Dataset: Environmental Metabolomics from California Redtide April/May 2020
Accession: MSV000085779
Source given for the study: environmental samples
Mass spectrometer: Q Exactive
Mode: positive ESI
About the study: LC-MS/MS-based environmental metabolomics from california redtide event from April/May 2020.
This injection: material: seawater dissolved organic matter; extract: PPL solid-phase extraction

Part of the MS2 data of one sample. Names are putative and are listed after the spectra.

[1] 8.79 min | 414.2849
79.055: 52 [C6H7+], 81.070: 83 [C6H9+], 91.055: 64 [C7H7+]
93.070: 59 [C7H9+], 95.050: 42 [C6H7O+], 95.086: 42 [C7H11+]
97.065: 43 [C6H9O+], 105.070: 69 [C8H9+], 107.049: 34 [C7H7O+]
107.086: 45 [C8H11+], 109.065: 80 [C7H9O+], 117.070: 66 [C9H9+]
119.086: 54 [C9H11+], 121.065: 39 [C8H9O+], 121.101: 33 [C9H13+]
123.081: 36 [C8H11O+], 129.070: 42 [C10H9+], 131.086: 76 [C10H11+]
133.101: 57 [C10H13+], 135.081: 46 [C9H11O+], 137.060: 30 [C8H9O2+]
143.086: 35 [C11H11+], 145.101: 59 [C11H13+], 149.096: 58 [C10H13O+]
157.101: 47 [C12H13+], 159.117: 30 [C12H15+], 161.096: 65 [C11H13O+]
163.112: 38 [C11H15O+], 169.101: 31 [C13H13+], 171.117: 43 [C13H15+]
173.096: 41 [C12H13O+], 181.123: 100 [C11H17O2+], 189.127: 35 [C13H17O+]
191.106: 31 [C12H15O2+], 199.112: 44 [C14H15O+], 347.223: 35 [C21H31O4+]
[2] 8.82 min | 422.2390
79.055: 4 [C6H7+], 81.071: 5 [C6H9+], 83.050: 100 [C5H7O+]
87.045: 18 [C4H7O2+], 91.055: 4 [C7H7+], 93.070: 5 [C7H9+]
95.050: 4 [C6H7O+], 101.060: 58 [C5H9O2+], 105.070: 5 [C8H9+]
107.049: 4 [C7H7O+], 109.065: 6 [C7H9O+], 115.076: 40 [C6H11O2+]
119.071: 9 [C5H11O3+], 129.055: 5 [C6H9O3+], 133.086: 5 [C6H13O3+]
135.080: 4 [C9H11O+], 147.080: 4 [C10H11O+], 155.070: 7 [C8H11O3+]
169.086: 20 [C9H13O3+], 183.101: 5 [C10H15O3+], 187.096: 8 [C9H15O4+]
201.112: 9 [C10H17O4+], 219.122: 7, 387.205: 5
[3] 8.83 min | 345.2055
79.055: 41 [C6H7+], 81.070: 62 [C6H9+], 91.055: 52 [C7H7+]
93.070: 50 [C7H9+], 95.050: 35 [C6H7O+], 95.086: 36 [C7H11+]
105.070: 55 [C8H9+], 107.049: 34 [C7H7O+], 107.086: 40 [C8H11+]
109.065: 56 [C7H9O+], 117.070: 38 [C9H9+], 119.086: 52 [C9H11+]
121.065: 43 [C8H9O+], 121.101: 32 [C9H13+], 129.070: 37 [C10H9+]
131.086: 47 [C10H11+], 133.101: 31 [C10H13+], 135.080: 41 [C9H11O+]
143.085: 40 [C11H11+], 145.101: 45 [C11H13+], 147.080: 46 [C10H11O+]
149.096: 33 [C10H13O+], 157.101: 34 [C12H13+], 159.080: 37 [C11H11O+]
161.096: 37 [C11H13O+], 165.055: 31 [C9H9O3+], 165.091: 31 [C10H13O2+]
169.101: 32 [C13H13+], 173.096: 45 [C12H13O+], 183.117: 31 [C14H15+]
239.143: 31 [C17H19O+], 257.153: 42 [C17H21O2+], 295.169: 50 [C20H23O2+]
313.179: 54 [C20H25O3+], 327.195: 31 [C21H27O3+], 345.205: 100 [precursor]
[4] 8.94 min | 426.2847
79.055: 75 [C6H7+], 81.034: 42 [C5H5O+], 81.070: 76 [C6H9+]
91.055: 92 [C7H7+], 93.070: 90 [C7H9+], 95.050: 53 [C6H7O+]
95.086: 54 [C7H11+], 97.065: 47 [C6H9O+], 105.070: 100 [C8H9+]
107.050: 54 [C7H7O+], 107.086: 59 [C8H11+], 109.065: 81 [C7H9O+]
117.070: 71 [C9H9+], 119.086: 80 [C9H11+], 121.065: 46 [C8H9O+]
129.070: 61 [C10H9+], 131.086: 73 [C10H11+], 133.065: 48 [C9H9O+]
133.101: 65 [C10H13+], 135.081: 68 [C9H11O+], 137.060: 53 [C8H9O2+]
143.086: 62 [C11H11+], 145.101: 57 [C11H13+], 147.080: 60 [C10H11O+]
147.117: 42 [C11H15+], 149.096: 39 [C10H13O+], 151.075: 36 [C9H11O2+]
157.101: 49 [C12H13+], 159.117: 39 [C12H15+], 161.096: 41 [C11H13O+]
169.101: 45 [C13H13+], 171.117: 41 [C13H15+], 183.117: 41 [C14H15+]
189.127: 40 [C13H17O+], 345.170: 49, 355.263: 62
[5] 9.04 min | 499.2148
79.055: 1 [C6H7+], 81.070: 2 [C6H9+], 91.055: 1 [C7H7+]
93.070: 2 [C7H9+], 95.050: 1 [C6H7O+], 95.086: 1 [C7H11+]
105.070: 2 [C8H9+], 107.049: 1 [C7H7O+], 107.086: 1 [C8H11+]
109.065: 2 [C7H9O+], 117.070: 1 [C9H9+], 119.086: 1 [C9H11+]
121.065: 1 [C8H9O+], 127.037: 2 [C4H8NaO3+], 133.101: 1 [C10H13+]
135.080: 1 [C9H11O+], 167.082: 1, 195.063: 8 [C8H12NaO4+]
209.078: 18 [C9H14NaO4+], 213.073: 12 [C8H14NaO5+], 223.094: 9 [C10H16NaO4+]
227.087: 4, 281.099: 2 [C12H18NaO6+], 295.115: 18 [C13H20NaO6+]
299.110: 13 [C12H20NaO7+], 309.131: 27 [C14H22NaO6+], 313.126: 13 [C13H22NaO7+]
385.147: 2 [C16H26NaO9+], 395.168: 19 [C18H28NaO8+], 399.163: 6 [C17H28NaO9+]
499.215: 100 [precursor]
[6] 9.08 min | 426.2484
79.055: 56 [C6H7+], 81.034: 38 [C5H5O+], 81.070: 51 [C6H9+]
83.050: 31 [C5H7O+], 91.055: 55 [C7H7+], 93.070: 58 [C7H9+]
95.050: 45 [C6H7O+], 95.086: 33 [C7H11+], 105.070: 60 [C8H9+]
107.050: 39 [C7H7O+], 107.086: 41 [C8H11+], 109.065: 43 [C7H9O+]
117.070: 50 [C9H9+], 119.086: 56 [C9H11+], 121.065: 37 [C8H9O+]
129.070: 42 [C10H9+], 131.086: 57 [C10H11+], 133.101: 42 [C10H13+]
135.080: 46 [C9H11O+], 143.070: 37 [C7H11O3+], 143.086: 45 [C11H11+]
145.101: 46 [C11H13+], 147.080: 40 [C10H11O+], 157.101: 37 [C12H13+]
161.096: 40 [C11H13O+], 173.096: 32 [C12H13O+], 179.107: 33 [C11H15O2+]
229.122: 32 [C15H17O2+], 287.128: 48, 299.164: 87 [C19H23O3+]
317.175: 59 [C19H25O4+], 327.159: 40 [C20H23O4+], 345.170: 80 [C20H25O5+]
349.201: 79 [C20H29O5+], 359.185: 61 [C21H27O5+], 377.196: 100 [C21H29O6+]
[7] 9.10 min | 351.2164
79.055: 41 [C6H7+], 81.070: 37 [C6H9+], 91.055: 36 [C7H7+]
93.070: 41 [C7H9+], 95.050: 26 [C6H7O+], 95.086: 33 [C7H11+]
97.065: 22 [C6H9O+], 105.070: 41 [C8H9+], 107.049: 26 [C7H7O+]
107.086: 34 [C8H11+], 109.065: 35 [C7H9O+], 109.102: 22 [C8H13+]
117.070: 30 [C9H9+], 119.086: 39 [C9H11+], 121.065: 100 [C8H9O+]
121.101: 27 [C9H13+], 123.081: 27 [C8H11O+], 129.070: 22 [C10H9+]
131.086: 35 [C10H11+], 133.101: 31 [C10H13+], 135.081: 71 [C9H11O+]
137.096: 23 [C9H13O+], 143.085: 27 [C11H11+], 145.101: 34 [C11H13+]
147.080: 24 [C10H11O+], 149.096: 31 [C10H13O+], 157.101: 28 [C12H13+]
161.096: 25 [C11H13O+], 163.075: 70 [C10H11O2+], 175.112: 49 [C12H15O+]
181.086: 58 [C10H13O3+], 195.101: 99 [C11H15O3+], 301.179: 67 [C19H25O3+]
319.227: 61, 333.206: 25 [C20H29O4+], 351.218: 22 [precursor]
[8] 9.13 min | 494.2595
79.055: 4 [C6H7+], 83.050: 100 [C5H7O+], 87.045: 66 [C4H7O2+]
93.070: 4 [C7H9+], 101.060: 64 [C5H9O2+], 105.055: 7 [C4H9O3+]
109.065: 5 [C7H9O+], 115.076: 11 [C6H11O2+], 119.071: 32 [C5H11O3+]
155.070: 95 [C8H11O3+], 169.086: 31 [C9H13O3+], 173.081: 28 [C8H13O4+]
187.097: 16 [C9H15O4+], 191.091: 7 [C8H15O5+], 201.112: 5 [C10H17O4+]
205.107: 23 [C9H17O5+], 219.122: 5, 241.106: 6
255.122: 4, 259.117: 20 [C12H19O6+], 273.133: 13 [C13H21O6+]
291.144: 17 [C13H23O7+], 305.160: 7 [C14H25O7+]
[9] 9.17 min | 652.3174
83.050: 61 [C5H7O+], 87.045: 35 [C4H7O2+], 101.060: 16 [C5H9O2+]
105.055: 5 [C4H9O3+], 155.070: 100 [C8H11O3+], 169.086: 23 [C9H13O3+]
173.081: 20 [C8H13O4+], 187.096: 5 [C9H15O4+], 191.091: 8 [C8H15O5+]
241.107: 8 [C12H17O5+], 255.122: 7 [C13H19O5+], 259.117: 20 [C12H19O6+]
273.133: 8 [C13H21O6+], 345.154: 7 [C16H25O8+], 359.170: 7 [C17H27O8+]
[10] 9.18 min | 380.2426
79.055: 6 [C6H7+], 81.070: 7 [C6H9+], 91.055: 6 [C7H7+]
93.070: 8 [C7H9+], 95.086: 5 [C7H11+], 101.060: 19 [C5H9O2+]
105.070: 11 [C8H9+], 107.049: 5 [C7H7O+], 107.086: 6 [C8H11+]
109.065: 7 [C7H9O+], 117.070: 5 [C9H9+], 119.086: 19 [C9H11+]
121.065: 8 [C8H9O+], 129.055: 23 [C6H9O3+], 131.086: 5 [C10H11+]
133.065: 15 [C9H9O+], 133.101: 9 [C10H13+], 135.081: 6 [C9H11O+]
137.060: 9 [C8H9O2+], 143.085: 6 [C11H11+], 145.101: 5 [C11H13+]
147.080: 7 [C10H11O+], 151.112: 4 [C10H15O+], 161.096: 12 [C11H13O+]
161.132: 12 [C12H17+], 163.112: 6 [C11H15O+], 177.127: 5 [C12H17O+]
203.143: 100 [C14H19O+], 253.159: 9 [C18H21O+], 267.174: 5 [C19H23O+]
295.169: 18 [C20H23O2+], 313.179: 30 [C20H25O3+], 327.196: 5 [C21H27O3+]
331.190: 9 [C20H27O4+], 345.206: 9 [C21H29O4+], 363.219: 4
[11] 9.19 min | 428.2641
79.055: 5 [C6H7+], 81.070: 6 [C6H9+], 91.055: 6 [C7H7+]
93.070: 7 [C7H9+], 95.050: 5 [C6H7O+], 97.065: 5 [C6H9O+]
105.070: 6 [C8H9+], 107.086: 5 [C8H11+], 109.065: 9 [C7H9O+]
115.076: 5 [C6H11O2+], 117.070: 5 [C9H9+], 119.086: 6 [C9H11+]
121.065: 5 [C8H9O+], 121.101: 5 [C9H13+], 123.081: 4 [C8H11O+]
125.060: 13 [C7H9O2+], 129.070: 5 [C10H9+], 131.086: 6 [C10H11+]
133.101: 5 [C10H13+], 135.080: 5 [C9H11O+], 143.070: 6 [C7H11O3+]
145.101: 5 [C11H13+], 147.080: 4 [C10H11O+], 149.060: 4 [C9H9O2+]
149.096: 4 [C10H13O+], 157.101: 5 [C12H13+], 161.096: 5 [C11H13O+]
163.112: 20 [C11H15O+], 181.122: 100 [C11H17O2+], 311.165: 5 [C20H23O3+]
329.175: 10 [C20H25O4+], 347.185: 5 [C20H27O5+], 361.201: 12 [C21H29O5+]
379.213: 5 [C21H31O6+]
[12] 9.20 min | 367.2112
79.055: 58 [C6H7+], 81.070: 54 [C6H9+], 85.065: 43 [C5H9O+]
91.055: 70 [C7H7+], 93.070: 67 [C7H9+], 95.050: 62 [C6H7O+]
95.086: 41 [C7H11+], 97.065: 41 [C6H9O+], 105.070: 87 [C8H9+]
107.049: 56 [C7H7O+], 107.086: 45 [C8H11+], 109.065: 50 [C7H9O+]
117.070: 48 [C9H9+], 119.086: 100 [C9H11+], 121.065: 45 [C8H9O+]
121.101: 33 [C9H13+], 123.081: 40 [C8H11O+], 127.075: 69 [C7H11O2+]
129.070: 45 [C10H9+], 131.086: 65 [C10H11+], 133.101: 51 [C10H13+]
135.081: 47 [C9H11O+], 143.086: 50 [C11H11+], 145.101: 53 [C11H13+]
147.080: 86 [C10H11O+], 149.096: 38 [C10H13O+], 155.070: 43 [C8H11O3+]
157.101: 35 [C12H13+], 159.080: 33 [C11H11O+], 161.096: 68 [C11H13O+]
169.101: 32 [C13H13+], 173.096: 35 [C12H13O+], 173.132: 34 [C13H17+]
189.091: 38 [C12H13O2+], 197.133: 36 [C15H17+], 215.143: 33 [C15H19O+]
[13] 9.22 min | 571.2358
195.063: 22 [C8H12NaO4+], 209.078: 18 [C9H14NaO4+], 213.073: 13 [C8H14NaO5+]
281.099: 23 [C12H18NaO6+], 295.115: 32 [C13H20NaO6+], 299.110: 18 [C12H20NaO7+]
367.136: 4 [C16H24NaO8+], 381.152: 22 [C17H26NaO8+], 385.147: 15 [C16H26NaO9+]
467.189: 13 [C21H32NaO10+], 471.183: 6 [C20H32NaO11+], 571.236: 100 [precursor]
[14] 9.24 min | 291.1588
75.045: 28 [C3H7O2+], 85.029: 6 [C4H5O2+], 93.070: 6 [C7H9+]
105.070: 4 [C8H9+], 107.086: 7 [C8H11+], 109.029: 25 [C6H5O2+]
109.101: 5 [C8H13+], 119.086: 4 [C9H11+], 123.080: 5 [C8H11O+]
131.086: 5 [C10H11+], 135.080: 8 [C9H11O+], 143.086: 4 [C11H11+]
145.101: 4 [C11H13+], 151.075: 9 [C9H11O2+], 157.101: 5 [C12H13+]
171.117: 5 [C13H15+], 173.096: 7 [C12H13O+], 175.075: 5 [C11H11O2+]
199.111: 4 [C14H15O+], 215.143: 5 [C15H19O+], 231.138: 17 [C15H19O2+]
233.153: 11 [C15H21O2+], 259.133: 100 [C16H19O3+], 273.184: 5
291.158: 12 [precursor]
[15] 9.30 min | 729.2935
81.070: 3 [C6H9+], 86.097: 4, 93.070: 4 [C7H9+]
95.050: 3 [C6H7O+], 109.065: 3 [C7H9O+], 119.086: 3 [C9H11+]
135.081: 3 [C9H11O+], 195.063: 48 [C8H12NaO4+], 213.073: 12 [C8H14NaO5+]
259.129: 3, 281.099: 71 [C12H18NaO6+], 299.110: 15 [C12H20NaO7+]
367.136: 37 [C16H24NaO8+], 385.147: 15 [C16H26NaO9+], 453.173: 23 [C20H30NaO10+]
471.184: 11 [C20H32NaO11+], 539.210: 12 [C24H36NaO12+], 557.220: 7 [C24H38NaO13+]
625.247: 6 [C28H42NaO14+], 643.257: 4 [C28H44NaO15+], 729.293: 100 [precursor]
[16] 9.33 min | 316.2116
81.070: 14 [C6H9+], 95.013: 5 [C5H3O2+], 99.044: 5 [C5H7O2+]
102.055: 100 [C4H8NO2+], 123.117: 9 [C9H15+], 127.039: 22 [C6H7O3+]
137.060: 5 [C8H9O2+], 144.065: 9 [C6H10NO3+], 158.154: 11 [C9H20NO+]
176.092: 56 [C7H14NO4+], 242.175: 5 [C13H24NO3+], 249.148: 5 [C15H21O3+]
267.159: 9 [C15H23O4+], 284.185: 35 [C15H26NO4+]
[17] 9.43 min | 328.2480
82.066: 5 [C5H8N+], 95.086: 5 [C7H11+], 100.076: 100 [C5H10NO+]
115.076: 20 [C6H11O2+], 132.102: 15 [C6H14NO2+], 310.237: 10 [C18H32NO3+]
328.248: 8 [precursor]
[18] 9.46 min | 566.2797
79.055: 5 [C6H7+], 81.071: 4 [C6H9+], 87.045: 37 [C4H7O2+]
91.055: 5 [C7H7+], 95.050: 5 [C6H7O+], 101.060: 16 [C5H9O2+]
109.065: 6 [C7H9O+], 119.071: 14 [C5H11O3+], 119.085: 5 [C9H11+]
131.086: 4 [C10H11+], 155.070: 100 [C8H11O3+], 173.081: 21 [C8H13O4+]
187.096: 5 [C9H15O4+], 191.091: 4 [C8H15O5+], 205.107: 11 [C9H17O5+]
241.106: 11, 259.117: 24 [C12H19O6+], 291.144: 14 [C13H23O7+]
345.154: 9 [C16H25O8+], 377.181: 9 [C17H29O9+]

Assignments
1 (414.2849): Ion C22H40NO6+, likely [M+NH4]+ of C22H36O6; structure open. (p = 0.93)
2 (422.2390): Ion C19H36NO9+, likely [M+NH4]+ of C19H32O9; structure open. (p = 0.91)
3 (345.2055): Ion formula C21H29O4+; adduct and structure open.
4 (426.2847): Ion C23H40NO6+, likely [M+NH4]+ of C23H36O6; structure open. (p = 0.96).
Ranked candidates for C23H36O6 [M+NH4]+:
- CCC=CCC=CCC(O)C1CC(O)C(C=CC(O)CC=CCCC(=O)OC)O1: 10%
- not listed: 90%
5 (499.2148): Ion C22H36NaO11+, likely [M+Na]+ of C22H36O11; structure open.
6 (426.2484): Ion C22H36NO7+, likely [M+NH4]+ of C22H32O7; structure open. (p = 0.99)
7 (351.2164): Ion formula C20H31O5+; adduct and structure open.
Ranked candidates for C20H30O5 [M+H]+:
- CCC=CCC1=C(CCCCC(CCC(=O)O)OC(C)=O)CCC1=O: 6%
- not listed: 94%
8 (494.2595): Ion C22H40NO11+, likely [M+NH4]+ of C22H36O11; structure open. Class: Carboxylic acids and derivatives. (p = 0.95)
9 (652.3174): Ion C29H50NO15+, likely [M+NH4]+ of C29H46O15; structure open. Class: Carboxylic acids and derivatives. (p = 0.99)
10 (380.2426): Ion formula C21H34NO5+; adduct and structure open. (p = 0.99)
11 (428.2641): Ion C22H38NO7+, likely [M+NH4]+ of C22H34O7; structure open.
12 (367.2112): Ion C20H31O6+, likely [M+H]+ of C20H30O6; structure open. (p = 0.85)
13 (571.2358): Ion C25H40NaO13+, likely [M+Na]+ of C25H40O13; structure open. Class: Carboxylic acids and derivatives. (p = 0.99).
Ranked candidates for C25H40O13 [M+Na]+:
- COC(=O)CC(C)OC(=O)CC(C)OC(=O)CC(C)OC(=O)CC(C)OC(=O)CC(C)OC(=O)CC(C)O (in silico): 18%
- CCC(O)C(=O)OC(CC)C(=O)OC(CC)C(=O)OC(CC)C(=O)OC(CC)C(=O)OC(CC)C(=O)OC: 4%
- not listed: 78%
14 (291.1588): Ion formula C17H23O4+; adduct and structure open.
15 (729.2935): Ion C32H50NaO17+, likely [M+Na]+ of C32H50O17; structure open. Class: Carboxylic acids and derivatives. (p = 0.99).
Ranked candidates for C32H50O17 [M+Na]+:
- CC(O)CC(=O)OC(C)CC(=O)OC(C)CC(=O)OC(C)CC(=O)OC(C)CC(=O)OC(C)CC(=O)OC(C)CC(=O)OC(C)CC(=O)O (in silico): 21%
- CCC(O)C(=O)OC(CC)C(=O)OC(CC)C(=O)OC(CC)C(=O)OC(CC)C(=O)OC(CC)C(=O)OC(CC)C(=O)OC(CC)C(=O)O: 7%
- not listed: 72%
16 (316.2116): Ion C16H30NO5+, likely [M+H]+ of C16H29NO5; structure open. (p = 0.82)
17 (328.2480): Ion formula C18H34NO4+; adduct and structure open.
18 (566.2797): Ion C25H44NO13+, likely [M+NH4]+ of C25H40O13; structure open. Class: Carboxylic acids and derivatives.
Ranked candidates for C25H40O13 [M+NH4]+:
- COC(=O)CC(C)OC(=O)CC(C)OC(=O)CC(C)OC(=O)CC(C)OC(=O)CC(C)OC(=O)CC(C)O (in silico): 16%
- not listed: 84%
